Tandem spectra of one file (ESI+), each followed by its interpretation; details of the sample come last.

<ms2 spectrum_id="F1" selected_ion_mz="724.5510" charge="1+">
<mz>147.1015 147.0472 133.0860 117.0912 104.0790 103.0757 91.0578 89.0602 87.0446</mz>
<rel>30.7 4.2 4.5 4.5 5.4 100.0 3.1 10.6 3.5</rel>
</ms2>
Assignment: Unassigned. RT 553 s.

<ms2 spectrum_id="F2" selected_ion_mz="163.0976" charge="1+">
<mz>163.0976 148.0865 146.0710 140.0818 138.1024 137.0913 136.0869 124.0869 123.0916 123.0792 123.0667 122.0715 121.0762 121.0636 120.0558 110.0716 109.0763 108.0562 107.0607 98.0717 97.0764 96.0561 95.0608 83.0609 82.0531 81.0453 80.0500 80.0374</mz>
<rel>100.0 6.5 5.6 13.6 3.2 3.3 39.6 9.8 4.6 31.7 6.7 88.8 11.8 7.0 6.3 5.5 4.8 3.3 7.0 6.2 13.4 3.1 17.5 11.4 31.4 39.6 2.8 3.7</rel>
<ion>"C8H11N4+ precursor" "" "C8H8N3+ (NH3 lost)" "" "" "" "C7H10N3+ (HCN lost)" "C6H10N3+ (C2HN lost)" "C7H11N2+ (CN2 lost)" "" "C5H7N4+ (C3H4 lost)" "C6H8N3+ (C2H3N lost)" "C7H9N2+ (CH2N2 lost)" "" "C6H6N3+ (C2H5N lost)" "C5H8N3+ (C3H3N lost)" "C6H9N2+ (C2H2N2 lost)" "" "C6H7N2+ (C2H4N2 lost)" "C4H8N3+ (C4H3N lost)" "C5H9N2+ (C3H2N2 lost)" "" "C5H7N2+ (C3H4N2 lost)" "C4H7N2+ (C4H4N2 lost)" "" "C4H5N2+ (C4H6N2 lost)" "" ""</ion>
</ms2>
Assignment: Composition C8H11N4+; not identified further. (p = 1.00). RT 616 s.

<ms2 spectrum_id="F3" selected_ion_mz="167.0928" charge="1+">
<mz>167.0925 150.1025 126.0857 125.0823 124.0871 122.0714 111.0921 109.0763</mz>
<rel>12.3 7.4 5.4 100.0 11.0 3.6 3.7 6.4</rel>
<ion>"C7H11N4O+ precursor" "" "" "C5H9N4+ (C2H2O lost)" "C6H10N3+ (HNCO lost)" "" "" "C6H9N2+ (CH2N2O lost)"</ion>
</ms2>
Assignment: Ion C7H11N4O+, likely [M+H]+ of C7H10N4O; structure open. (p = 0.95). RT 625 s.
Structure candidates for C7H10N4O [M+H]+, most likely first: CC(=O)Nc1nc(C)nc(C)n1 (in silico), p=0.06; CC(=O)Nc1nnc(C)c(C)n1 (in silico), p=0.05; N-[6-(methylamino)pyrimidin-4-yl]acetamide, CNc1cc(NC(C)=O)ncn1, p=0.04; something else, p=0.85

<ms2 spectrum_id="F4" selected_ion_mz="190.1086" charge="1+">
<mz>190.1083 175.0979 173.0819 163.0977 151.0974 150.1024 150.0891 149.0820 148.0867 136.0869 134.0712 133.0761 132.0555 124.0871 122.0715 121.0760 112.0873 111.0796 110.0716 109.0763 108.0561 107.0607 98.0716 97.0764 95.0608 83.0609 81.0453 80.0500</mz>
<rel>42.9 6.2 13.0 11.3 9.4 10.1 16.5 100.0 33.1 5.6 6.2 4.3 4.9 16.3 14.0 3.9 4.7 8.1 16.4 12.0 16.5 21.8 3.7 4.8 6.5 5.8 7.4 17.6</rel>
<ion>"C9H12N5+ precursor" "" "C9H9N4+ (NH3 lost)" "C8H11N4+ (HCN lost)" "C7H11N4+ (C2HN lost)" "C8H12N3+ (CN2 lost)" "" "C7H9N4+ (C2H3N lost)" "C8H10N3+ (CH2N2 lost)" "C7H10N3+ (C2H2N2 lost)" "C7H8N3+ (C2H4N2 lost)" "C8H9N2+ (CH3N3 lost)" "C7H6N3+ (C2H6N2 lost)" "C6H10N3+ (C3H2N2 lost)" "C6H8N3+ (C3H4N2 lost)" "" "C5H10N3+ (C4H2N2 lost)" "" "C5H8N3+ (C4H4N2 lost)" "C6H9N2+ (C3H3N3 lost)" "C5H6N3+ (C4H6N2 lost)" "C6H7N2+ (C3H5N3 lost)" "" "C5H9N2+ (C4H3N3 lost)" "C5H7N2+ (C4H5N3 lost)" "C4H7N2+" "C4H5N2+" "C5H6N+"</ion>
</ms2>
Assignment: Composition C9H12N5+; not identified further. (p = 0.97). RT 633 s.

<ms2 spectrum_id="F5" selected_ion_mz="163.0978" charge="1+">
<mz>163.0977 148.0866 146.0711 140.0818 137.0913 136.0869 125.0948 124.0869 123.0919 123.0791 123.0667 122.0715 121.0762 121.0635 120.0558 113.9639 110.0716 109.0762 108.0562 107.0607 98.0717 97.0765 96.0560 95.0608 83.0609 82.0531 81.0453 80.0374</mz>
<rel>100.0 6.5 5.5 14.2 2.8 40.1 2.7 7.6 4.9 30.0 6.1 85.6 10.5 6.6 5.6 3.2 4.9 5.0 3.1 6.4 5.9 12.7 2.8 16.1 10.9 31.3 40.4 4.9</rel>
<ion>"C8H11N4+ precursor" "" "C8H8N3+ (NH3 lost)" "" "" "C7H10N3+ (HCN lost)" "" "C6H10N3+ (C2HN lost)" "C7H11N2+ (CN2 lost)" "" "C5H7N4+ (C3H4 lost)" "C6H8N3+ (C2H3N lost)" "C7H9N2+ (CH2N2 lost)" "" "C6H6N3+ (C2H5N lost)" "" "C5H8N3+ (C3H3N lost)" "C6H9N2+ (C2H2N2 lost)" "" "C6H7N2+ (C2H4N2 lost)" "C4H8N3+ (C4H3N lost)" "C5H9N2+ (C3H2N2 lost)" "" "C5H7N2+ (C3H4N2 lost)" "C4H7N2+ (C4H4N2 lost)" "" "C4H5N2+ (C4H6N2 lost)" ""</ion>
</ms2>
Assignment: Composition C8H11N4+; not identified further. (p = 1.00). RT 640 s.

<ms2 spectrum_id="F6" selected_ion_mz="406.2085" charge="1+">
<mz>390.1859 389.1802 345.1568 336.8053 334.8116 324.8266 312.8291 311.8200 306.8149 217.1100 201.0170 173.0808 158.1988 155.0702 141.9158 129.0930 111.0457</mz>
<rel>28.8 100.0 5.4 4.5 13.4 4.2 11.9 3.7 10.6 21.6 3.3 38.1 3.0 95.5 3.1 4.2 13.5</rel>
<ion>"" "C18H29O9+ (NH3 lost)" "C16H25O8+ (C2H7NO lost)" "" "" "" "" "" "" "" "" "C8H13O4+" "" "" "" "C7H13O2+" "C6H7O2+"</ion>
</ms2>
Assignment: Composition C18H32NO9+; not identified further. Class: Carboxylic acids and derivatives. (p = 0.99). RT 680 s.

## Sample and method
Sample origin: Homo sapiens
MS platform: Q Exactive
Preparation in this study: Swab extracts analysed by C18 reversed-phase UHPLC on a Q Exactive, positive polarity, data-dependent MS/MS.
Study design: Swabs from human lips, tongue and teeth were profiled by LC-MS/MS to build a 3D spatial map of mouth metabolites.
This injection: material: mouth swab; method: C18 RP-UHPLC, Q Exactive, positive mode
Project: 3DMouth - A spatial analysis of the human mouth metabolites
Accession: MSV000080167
